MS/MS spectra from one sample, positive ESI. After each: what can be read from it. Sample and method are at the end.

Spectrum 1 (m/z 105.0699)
105.070 <100%> = C8H9+ precursor;
79.054 <23%> = C6H7+ (loss of C2H2);
103.054 <20%>;
53.039 <6%> = C4H5+ (loss of C4H4);
95.049 <3%>;
60.081 <2%>;
58.066 <2%>
-> Composition C8H9+; not identified further. Observed at 0.8 min.

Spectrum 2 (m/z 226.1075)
226.108 <100%> = C11H16NO4+ precursor;
126.055 <56%> = C6H8NO2+;
101.060 <22%> = C5H9O2+;
55.055 <14%> = C4H7+;
83.049 <6%> = C5H7O+;
157.061 <4%>
-> Best ion formula, uncertain: C11H16NO4+. Observed at 0.9 min.
Chance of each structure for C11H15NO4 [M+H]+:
5-(3-hydroxy-2-methyl-4-oxo-1-pyridinyl)pentanoic acid, Cc1c(O)c(=O)ccn1CCCCC(=O)O, p=35%
other, p=65%

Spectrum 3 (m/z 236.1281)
105.070 <100%> = C8H9+;
236.128 <80%> = C13H18NO3+ precursor;
134.096 <9%>;
218.093 <9%>;
218.118 <8%> = C13H16NO2+ (loss of H2O);
190.122 <5%> = C12H16NO+ (loss of CH2O2);
176.106 <5%> = C11H14NO+ (loss of C2H4O2)
-> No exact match. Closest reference: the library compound, CC(O)C(NCCc1ccccc1)C(=O)O ([M+H]+ 224.1281), shifted by +12.0000 (+C). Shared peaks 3, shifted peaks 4. That gives C13H17NO3 ([M+H]+). The formula is firmer than the structure. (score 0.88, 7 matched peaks). Observed at 0.9 min.

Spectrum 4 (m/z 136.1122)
136.112 <100%> = C9H14N+ precursor;
91.054 <10%> = C7H7+ (loss of C2H7N);
76.933 <5%>;
55.935 <3%>;
79.055 <2%> = C6H7+ (loss of C3H7N)
-> Composition C9H14N+; not identified further. Observed at 1.2 min.

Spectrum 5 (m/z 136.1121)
136.112 <100%> = C9H14N+ precursor;
91.054 <9%> = C7H7+ (loss of C2H7N);
90.948 <4%>;
121.089 <4%> = C8H11N+•;
76.933 <4%>;
72.937 <3%>;
55.935 <2%>
-> Composition C9H14N+; not identified further. Observed at 1.4 min.

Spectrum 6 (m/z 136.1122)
136.112 <100%> = C9H14N+ precursor;
91.054 <9%> = C7H7+ (loss of C2H7N);
121.089 <4%> = C8H11N+•;
79.055 <3%> = C6H7+ (loss of C3H7N);
70.942 <2%>;
55.935 <2%>;
83.066 <2%>
-> Composition C9H14N+; not identified further. Observed at 2.3 min.

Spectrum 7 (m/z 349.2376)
349.238 <100%> = C21H33O4+ precursor;
313.215 <26%> = C21H29O2+ (loss of 2 H2O);
107.086 <13%> = C8H11+;
121.101 <13%> = C9H13+;
119.086 <9%> = C9H11+;
331.224 <9%>;
241.196 <9%> = C18H25+;
133.101 <8%> = C10H13+;
85.065 <8%> = C5H9O+;
81.070 <8%> = C6H9+;
283.205 <8%> = C20H27O+ (loss of CH6O3);
295.204 <8%>;
95.085 <7%> = C7H11+;
301.217 <7%> = C20H29O2+ (loss of CH4O2);
93.070 <7%> = C7H9+;
81.082 <6%>;
197.129 <6%>;
81.989 <5%>
-> C21H33O4+; most likely C21H32O4 as [M+H]+. No structure assigned. Observed at 3.5 min.
Chance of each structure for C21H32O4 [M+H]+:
Alfadolone, CC12CC(=O)C3C(CCC4CC(O)CCC43C)C1CCC2C(=O)CO, p=34%
CC1(O)CCC2C(CCC3C2C(=O)CC2(C)C(C(=O)CO)CCC32)C1, p=13%
CC(=O)C1(O)CCC2C3CCC4CC(O)CCC4(C)C3C(=O)CC21C, p=12%
CC(=O)C1CCC2C3CCC4CC(O)C(O)CC4(C)C3C(=O)CC12C, p=8%
CC(=O)C1CCC2C1(C)CCC1C23CCC2(O)CC(O)CCC12CO3, p=7%
other, p=26%

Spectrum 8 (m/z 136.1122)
136.112 <100%> = C9H14N+ precursor;
121.089 <6%> = C8H11N+•;
91.054 <6%> = C7H7+ (loss of C2H7N);
67.054 <2%> = C5H7+ (loss of C4H7N);
119.050 <1%>;
81.070 <1%> = C6H9+ (loss of C3H5N);
107.086 <1%> = C8H11+ (loss of CH3N);
73.081 <1%>;
122.037 <1%>;
81.908 <1%>
-> Composition C9H14N+; not identified further. Observed at 3.5 min.

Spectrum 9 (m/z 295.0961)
295.096 <100%> = C18H15O4+ precursor;
277.086 <50%> = C18H13O3+ (loss of H2O);
249.091 <30%> = C17H13O2+ (loss of CH2O2);
239.144 <25%>;
277.195 <11%>;
171.117 <10%>;
251.175 <9%>;
85.065 <9%>;
181.102 <8%>;
231.080 <7%> = C17H11O+ (loss of CH2O2 + H2O);
221.133 <7%>;
81.070 <7%> = C6H9+;
213.129 <7%>;
169.104 <6%>;
155.086 <6%> = C12H11+;
50.984 <6%>
-> Composition C18H15O4+; not identified further. Observed at 3.6 min.
Chance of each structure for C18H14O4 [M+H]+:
3,6-diphenylbenzene-1,2,4,5-tetrol, Oc1c(O)c(-c2ccccc2)c(O)c(O)c1-c1ccccc1, p=11%
other, p=89%

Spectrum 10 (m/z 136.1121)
136.112 <100%> = C9H14N+ precursor;
121.088 <5%> = C8H11N+•;
91.054 <4%> = C7H7+ (loss of C2H7N);
81.070 <2%> = C6H9+ (loss of C3H5N);
109.076 <2%>;
93.070 <2%> = C7H9+ (loss of C2H5N);
122.036 <1%>;
111.969 <1%>;
67.055 <1%> = C5H7+ (loss of C4H7N);
70.942 <1%>
-> Composition C9H14N+; not identified further. Observed at 3.7 min.

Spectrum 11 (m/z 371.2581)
353.247 <100%> = C24H33O2+ (loss of H2O);
371.259 <84%> = C24H35O3+ precursor;
335.234 <26%>;
211.148 <20%> = C16H19+;
95.086 <18%> = C7H11+;
159.117 <17%> = C12H15+;
81.070 <12%> = C6H9+;
157.101 <8%> = C12H13+;
173.133 <7%> = C13H17+;
197.133 <7%> = C15H17+;
119.086 <7%> = C9H11+;
145.101 <7%> = C11H13+;
133.101 <7%> = C10H13+;
225.164 <7%> = C17H21+;
354.252 <7%>;
105.070 <6%> = C8H9+;
175.112 <6%>;
147.117 <6%> = C11H15+;
107.086 <6%> = C8H11+;
171.117 <5%> = C13H15+;
213.165 <5%>;
255.212 <5%>;
135.117 <5%> = C10H15+;
185.131 <4%>;
187.112 <4%>
-> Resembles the [M+H-H2O]+ spectrum of ChenoDeoxyCholic acid (CC(CCC(=O)O)C1CCC2C3C(O)CC4CC(O)CCC4(C)C3CCC12C, m/z 375.2894); the precursor differs by -H4. (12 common, 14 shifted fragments) Ion formula C24H35O3+. The formula is firmer than the structure. Observed at 3.9 min.

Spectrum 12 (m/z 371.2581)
353.248 <100%> = C24H33O2+ (loss of H2O);
371.261 <92%> = C24H35O3+ precursor;
335.236 <37%> = C24H31O+ (loss of 2 H2O);
159.117 <15%> = C12H15+;
157.101 <15%> = C12H13+;
354.251 <13%>;
95.085 <12%> = C7H11+;
145.101 <11%> = C11H13+;
227.179 <10%> = C17H23+;
133.101 <9%> = C10H13+;
199.150 <9%>;
171.118 <9%> = C13H15+;
185.132 <9%> = C14H17+;
107.085 <9%> = C8H11+;
175.112 <9%> = C12H15O+;
297.183 <9%>;
81.070 <8%>;
93.070 <8%> = C7H9+;
109.101 <8%> = C8H13+;
211.148 <8%> = C16H19+;
147.117 <8%> = C11H15+;
135.117 <7%> = C10H15+;
107.134 <7%>;
231.175 <7%> = C16H23O+;
317.227 <7%> = C24H29+ (loss of 3 H2O);
105.069 <7%> = C8H9+;
161.132 <7%> = C12H17+;
131.085 <7%> = C10H11+
-> Level 3: related to the [M+H-H2O]+ ion of a known compound, CC(CCC(=O)O)C1CCC2C3CC(=O)C4CC(O)CCC4(C)C3CCC12C, with -H2 (-2.0157 Da). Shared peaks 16, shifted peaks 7. That gives C24H35O3+. The formula is firmer than the structure. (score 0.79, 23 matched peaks). Observed at 4.2 min.

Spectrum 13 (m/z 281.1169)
133.065 <100%> = C9H9O+;
281.117 <20%> = C18H17O3+ precursor;
263.106 <18%> = C18H15O2+ (loss of H2O);
149.060 <10%> = C9H9O2+;
107.049 <6%> = C7H7O+;
245.096 <5%> = C18H13O+ (loss of 2 H2O)
-> Composition C18H17O3+; not identified further. Observed at 4.2 min.
Chance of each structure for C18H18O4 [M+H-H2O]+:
Enterolactone, O=C1OCC(Cc2cccc(O)c2)C1Cc1cccc(O)c1, p=30%
other, p=70%

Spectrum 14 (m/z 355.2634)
159.117 <100%> = C12H15+;
81.070 <40%> = C6H9+;
173.132 <38%> = C13H17+;
337.252 <30%> = C24H33O+ (loss of H2O);
213.163 <30%> = C16H21+;
95.086 <29%> = C7H11+;
161.133 <28%> = C12H17+;
105.070 <23%> = C8H9+;
185.930 <22%>;
145.101 <22%> = C11H13+;
171.117 <21%> = C13H15+;
133.101 <20%> = C10H13+;
193.122 <18%> = C12H17O2+;
74.900 <15%>;
50.042 <13%>
-> Composition C24H35O2+; not identified further. Observed at 4.3 min.

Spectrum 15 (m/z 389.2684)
353.248 <100%> = C24H33O2+ (loss of 2 H2O);
371.257 <63%> = C24H35O3+ (loss of H2O);
335.236 <37%> = C24H31O+ (loss of 3 H2O);
389.270 <33%> = C24H37O4+ precursor;
159.117 <20%> = C12H15+;
372.263 <18%>;
95.086 <11%> = C7H11+;
107.086 <11%> = C8H11+;
211.149 <10%> = C16H19+;
157.102 <9%> = C12H13+;
199.148 <9%> = C15H19+;
93.070 <9%> = C7H9+;
227.143 <9%> = C16H19O+;
81.070 <9%> = C6H9+;
241.158 <9%> = C17H21O+;
245.154 <8%> = C16H21O2+;
229.159 <8%> = C16H21O+;
354.249 <8%>;
119.086 <6%> = C9H11+;
123.081 <6%> = C8H11O+;
175.113 <6%>;
151.112 <6%> = C10H15O+;
325.253 <5%> = C23H33O+ (loss of CH2O2 + H2O);
173.132 <5%> = C13H17+;
173.097 <5%> = C12H13O+;
149.097 <5%>;
87.046 <5%>;
161.095 <4%> = C11H13O+
-> Composition C24H37O4+; not identified further. Observed at 4.4 min.

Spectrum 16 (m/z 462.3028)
75.027 <100%> = C3H7S+;
335.237 <30%> = C24H31O+;
92.053 <28%> = C3H10NS+;
462.303 <22%> = C27H44NO3S+ precursor;
445.204 <18%>;
426.280 <17%>;
353.248 <14%> = C24H33O2+;
227.144 <7%> = C16H19O+;
444.293 <7%> = C27H42NO2S+ (loss of H2O);
124.043 <6%> = C3H10NO2S+;
140.983 <5%>;
339.266 <5%>;
312.383 <4%>;
172.876 <4%>
-> Composition C27H44NO3S+; not identified further. Another ion of the same compound would help confirm this. Observed at 4.6 min.

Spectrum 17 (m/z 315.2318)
315.232 <100%> = C21H31O2+ precursor;
297.221 <38%> = C21H29O+ (loss of H2O);
255.211 <23%> = C19H27+ (loss of C2H4O2);
273.221 <15%> = C19H29O+ (loss of C2H2O);
95.086 <14%> = C7H11+;
147.117 <12%> = C11H15+;
121.101 <12%> = C9H13+;
133.101 <12%> = C10H13+;
119.085 <11%> = C9H11+;
159.117 <11%> = C12H15+;
145.101 <10%> = C11H13+;
107.086 <10%> = C8H11+;
123.080 <9%> = C8H11O+;
109.101 <9%> = C8H13+;
161.132 <8%> = C12H17+;
187.148 <8%> = C14H19+;
173.132 <7%> = C13H17+;
85.065 <7%> = C5H9O+;
279.211 <7%> = C21H27+ (loss of 2 H2O);
135.117 <7%> = C10H15+;
81.070 <7%> = C6H9+;
171.117 <6%> = C13H15+;
185.133 <6%> = C14H17+;
105.070 <6%> = C8H9+;
157.101 <6%> = C12H13+;
253.196 <6%> = C19H25+ (loss of C2H6O2);
93.070 <6%> = C7H9+;
149.133 <5%> = C11H17+
-> Composition C21H31O2+; not identified further. Observed at 4.8 min.

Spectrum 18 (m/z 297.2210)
297.221 <100%> = C21H29O+ precursor;
171.117 <17%> = C13H15+;
279.211 <16%> = C21H27+ (loss of H2O);
85.065 <13%> = C5H9O+;
253.195 <11%> = C19H25+ (loss of C2H4O);
121.101 <10%> = C9H13+;
95.086 <10%> = C7H11+;
159.117 <9%> = C12H15+;
157.101 <9%> = C12H13+;
223.149 <9%> = C17H19+ (loss of C4H10O);
145.101 <9%> = C11H13+;
239.179 <9%> = C18H23+ (loss of C3H6O);
183.117 <8%> = C14H15+;
173.132 <8%> = C13H17+;
107.086 <8%> = C8H11+;
133.101 <8%> = C10H13+;
197.132 <8%> = C15H17+;
119.086 <7%> = C9H11+;
209.133 <7%> = C16H17+ (loss of C5H12O);
241.158 <7%> = C17H21O+ (loss of C4H8);
185.133 <6%> = C14H17+;
227.143 <6%> = C16H19O+ (loss of C5H10);
255.210 <6%> = C19H27+ (loss of C2H2O);
169.101 <5%> = C13H13+;
109.101 <5%> = C8H13+;
147.117 <5%> = C11H15+;
199.148 <5%> = C15H19+ (loss of C6H10O);
213.164 <5%> = C16H21+ (loss of C5H8O)
-> Composition C21H29O+; not identified further. Observed at 4.8 min.

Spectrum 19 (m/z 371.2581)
371.258 <100%> = C24H35O3+ precursor;
353.248 <92%> = C24H33O2+ (loss of H2O);
335.237 <43%> = C24H31O+ (loss of 2 H2O);
159.117 <23%> = C12H15+;
95.085 <19%> = C7H11+;
145.102 <18%> = C11H13+;
157.101 <17%> = C12H13+;
175.112 <15%> = C12H15O+;
121.101 <15%> = C9H13+;
147.117 <15%> = C11H15+;
211.149 <13%> = C16H19+;
177.127 <13%> = C12H17O+;
354.251 <13%>;
119.086 <13%> = C9H11+;
317.227 <12%> = C24H29+ (loss of 3 H2O);
107.086 <12%> = C8H11+;
133.101 <12%> = C10H13+;
105.070 <12%> = C8H9+;
173.132 <12%> = C13H17+;
203.143 <11%> = C14H19O+;
197.132 <10%> = C15H17+;
131.085 <9%> = C10H11+;
143.086 <9%> = C11H11+;
135.117 <6%> = C10H15+;
81.070 <6%> = C6H9+;
225.164 <6%> = C17H21+;
93.070 <6%> = C7H9+;
307.242 <5%> = C23H31+ (loss of CH2O2 + H2O)
-> Composition C24H35O3+; not identified further. Observed at 4.8 min.

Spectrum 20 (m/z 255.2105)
255.210 <100%> = C19H27+ precursor;
185.132 <11%> = C14H17+ (loss of C5H10);
199.149 <11%> = C15H19+ (loss of C4H8);
171.117 <10%> = C13H15+ (loss of C6H12);
195.138 <9%>;
159.117 <9%> = C12H15+ (loss of C7H12);
109.101 <8%> = C8H13+;
145.101 <8%> = C11H13+;
147.116 <5%> = C11H15+;
105.070 <5%> = C8H9+;
81.070 <5%> = C6H9+;
157.101 <4%> = C12H13+ (loss of C7H14);
133.101 <4%> = C10H13+;
95.085 <4%> = C7H11+;
107.086 <4%> = C8H11+;
131.086 <4%> = C10H11+;
213.163 <3%> = C16H21+ (loss of C3H6);
161.132 <3%> = C12H17+ (loss of C7H10);
173.132 <3%> = C13H17+ (loss of C6H10);
84.960 <3%>;
119.086 <3%> = C9H11+;
93.070 <2%> = C7H9+;
227.178 <2%>;
57.070 <2%> = C4H9+;
57.080 <2%>;
69.070 <2%> = C5H9+
-> Composition C19H27+; not identified further. Observed at 4.8 min.

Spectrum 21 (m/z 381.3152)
381.315 <100%> = C27H41O+ precursor;
125.096 <26%> = C8H13O+;
253.196 <21%> = C19H25+;
213.164 <18%> = C16H21+;
121.101 <16%> = C9H13+;
145.101 <10%> = C11H13+;
215.179 <9%> = C16H23+;
109.101 <9%> = C8H13+;
107.086 <9%> = C8H11+;
159.118 <8%> = C12H15+;
105.070 <8%> = C8H9+;
81.070 <7%> = C6H9+;
95.086 <7%> = C7H11+;
201.164 <7%> = C15H21+;
119.086 <7%> = C9H11+;
281.227 <7%>;
135.117 <6%> = C10H15+;
149.132 <6%> = C11H17+;
363.305 <6%> = C27H39+ (loss of H2O);
147.117 <6%> = C11H15+;
283.241 <6%> = C21H31+ (loss of C6H10O);
85.065 <6%> = C5H9O+;
267.211 <5%> = C20H27+;
161.132 <5%> = C12H17+;
128.864 <5%>;
143.085 <5%> = C11H11+;
211.150 <5%>;
123.117 <5%> = C9H15+
-> Composition C27H41O+; not identified further. Observed at 4.9 min.

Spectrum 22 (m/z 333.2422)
147.117 <100%> = C11H15+;
315.232 <86%> = C21H31O2+ (loss of H2O);
95.086 <61%> = C7H11+;
297.221 <58%> = C21H29O+ (loss of 2 H2O);
107.086 <57%> = C8H11+;
255.211 <35%> = C19H27+ (loss of C2H6O3);
121.101 <32%> = C9H13+;
109.101 <31%> = C8H13+;
333.241 <29%> = C21H33O3+ precursor;
135.117 <28%> = C10H15+;
85.065 <28%> = C5H9O+;
119.086 <25%> = C9H11+;
133.101 <24%> = C10H13+;
273.222 <24%> = C19H29O+ (loss of C2H4O2);
81.070 <23%> = C6H9+;
173.133 <21%> = C13H17+;
159.117 <20%> = C12H15+;
175.148 <19%> = C13H19+;
161.132 <19%> = C12H17+;
149.133 <19%> = C11H17+;
145.101 <17%> = C11H13+;
93.070 <17%> = C7H9+;
199.148 <14%> = C15H19+;
105.070 <14%> = C8H9+;
253.195 <13%> = C19H25+ (loss of C2H8O3);
187.148 <12%> = C14H19+;
316.233 <11%>;
167.106 <8%> = C10H15O2+
-> C21H33O3+; most likely C21H32O3 as [M+H]+. No structure assigned. Observed at 5.0 min.
Chance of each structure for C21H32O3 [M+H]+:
Alfaxalone, CC(=O)C1CCC2C3CCC4CC(O)CCC4(C)C3C(=O)CC12C, p=24%
CC(=O)C1CCC2C3CCC4CCC(O)CC4(C)C3C(=O)CC12C, p=6%
CC(=O)C1CCC2C3CCC4CCCC(O)C4(C)C3C(=O)CC12C, p=5%
CC(=O)C1CCC2C3CCC4CC(O)C(=O)CC4(C)C3CCC12C, p=5%
CC(=O)C1CCC2(C)C(CCC3C4CCC(=O)OC4(C)CCC32)C1 (in silico), p=3%
other, p=57%

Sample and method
Sample origin: Rattus
MS platform: Q Exactive
Preparation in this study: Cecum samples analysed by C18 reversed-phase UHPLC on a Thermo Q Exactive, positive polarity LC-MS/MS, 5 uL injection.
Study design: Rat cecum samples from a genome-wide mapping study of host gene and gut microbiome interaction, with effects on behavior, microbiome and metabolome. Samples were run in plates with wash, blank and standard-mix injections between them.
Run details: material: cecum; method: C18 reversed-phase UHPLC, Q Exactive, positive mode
Project: SEED - Rat Cecum
Keywords: SEED, CMI, rat, cecum
Accession: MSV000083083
